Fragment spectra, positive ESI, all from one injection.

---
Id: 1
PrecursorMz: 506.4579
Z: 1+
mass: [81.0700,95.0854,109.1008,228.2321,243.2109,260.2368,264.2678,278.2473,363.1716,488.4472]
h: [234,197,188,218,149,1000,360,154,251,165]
assignment: ["C6H9+","C7H11+","C8H13+","C14H30NO+","C18H27+","C18H30N+","C18H34N+","C18H32NO+",null,null]
ID: [M+H]+ of Cer 32:3;O2, C32H59NO3 (rule-based lipid annotation). Retention time: 12.8 min.

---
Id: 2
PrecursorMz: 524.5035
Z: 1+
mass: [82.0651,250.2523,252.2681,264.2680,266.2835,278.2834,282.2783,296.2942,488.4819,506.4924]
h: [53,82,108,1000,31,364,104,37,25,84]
assignment: ["C5H8N+","C17H32N+","C17H34N+","C18H34N+",null,"C19H36N+","C18H36NO+",null,null,"C33H64NO2+ (loss of H2O)"]
ID: Lipid: Cer 33:1;O2 (C33H65NO3, [M+H]+). Retention time: 12.9 min.

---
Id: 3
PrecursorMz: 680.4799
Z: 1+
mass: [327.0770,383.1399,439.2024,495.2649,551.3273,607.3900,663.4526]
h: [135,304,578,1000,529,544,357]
assignment: ["C18H16O4P+","C22H24O4P+","C26H32O4P+","C30H40O4P+","C34H48O4P+","C38H56O4P+ (loss of C4H11N)","C42H64O4P+ (loss of NH3)"]
ID: Tris(2,4-di-tert-butylphenyl)phosphate, CC(C)(C)c1ccc(OP(=O)(Oc2ccc(C(C)(C)C)cc2C(C)(C)C)Oc2ccc(C(C)(C)C)cc2C(C)(C)C)c(C(C)(C)C)c1 or a close isomer (C42H63O4P, [M+NH4]+). Likely class: Organic phosphoric acids and derivatives. (p = 0.92). Retention time: 13.0 min.
Chance of each structure for C42H63O4P [M+NH4]+: 42% Tris(2,4-di-tert-butylphenyl)phosphate, CC(C)(C)c1ccc(OP(=O)(Oc2ccc(C(C)(C)C)cc2C(C)(C)C)Oc2ccc(C(C)(C)C)cc2C(C)(C)C)c(C(C)(C)C)c1; 58% not listed

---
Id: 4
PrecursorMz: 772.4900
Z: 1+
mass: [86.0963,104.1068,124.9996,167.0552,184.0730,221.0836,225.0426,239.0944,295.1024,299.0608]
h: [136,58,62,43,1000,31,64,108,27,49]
assignment: ["C5H12N+","C5H14NO+","C2H6O4P+",null,"C5H15NO4P+",null,null,"C15H13NO2+•",null,null]
ID: Level 3: PC 36:9 | C44H70NO8P | [M+H]+. Sum composition; the individual chains are not resolved. Retention time: 13.1 min.

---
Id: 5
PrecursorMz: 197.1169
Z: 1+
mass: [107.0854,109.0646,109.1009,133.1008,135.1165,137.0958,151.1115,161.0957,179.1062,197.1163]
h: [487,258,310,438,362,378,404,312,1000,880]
assignment: ["C8H11+ (loss of C3H6O3)","C7H9O+ (loss of C4H8O2)","C8H13+ (loss of C3H4O3)",null,"C10H15+ (loss of CH2O3)","C9H13O+ (loss of C2H4O2)","C10H15O+ (loss of CH2O2)","C11H13O+ (loss of 2 H2O)","C11H15O2+ (loss of H2O)","C11H17O3+ (precursor)"]
ID: C11H17O3+; most likely C11H16O3 as [M+H]+. No structure assigned. (p = 0.99). Retention time: 14.2 min.

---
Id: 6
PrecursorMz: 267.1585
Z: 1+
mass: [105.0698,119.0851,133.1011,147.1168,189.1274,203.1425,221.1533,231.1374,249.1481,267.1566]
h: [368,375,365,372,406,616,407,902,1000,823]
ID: Not annotated. Retention time: 14.4 min.

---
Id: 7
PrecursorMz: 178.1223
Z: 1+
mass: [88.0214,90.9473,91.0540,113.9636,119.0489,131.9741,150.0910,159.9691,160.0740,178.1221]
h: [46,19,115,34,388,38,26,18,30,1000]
assignment: [null,null,"C7H7+ (loss of C4H9NO)",null,"C8H7O+ (loss of C3H9N)",null,"C9H12NO+ (loss of C2H4)",null,null,"C11H16NO+ (precursor)"]
ID: Ion formula C11H16NO+; adduct and structure open. (p = 1.00). Retention time: 14.6 min.
Chance of each structure for C11H16NO [M]+: 12% [(E)-2-(4-hydroxyphenyl)ethenyl]-trimethylazanium, C[N+](C)(C)C=Cc1ccc(O)cc1; 10% trimethyl(phenacyl)azanium, C[N+](C)(C)CC(=O)c1ccccc1; 6% trimethyl-(4-methylbenzoyl)azanium, Cc1ccc(C(=O)[N+](C)(C)C)cc1; 5% (2-formylphenyl)methyl-trimethylazanium, C[N+](C)(C)Cc1ccccc1C=O; 67% not listed
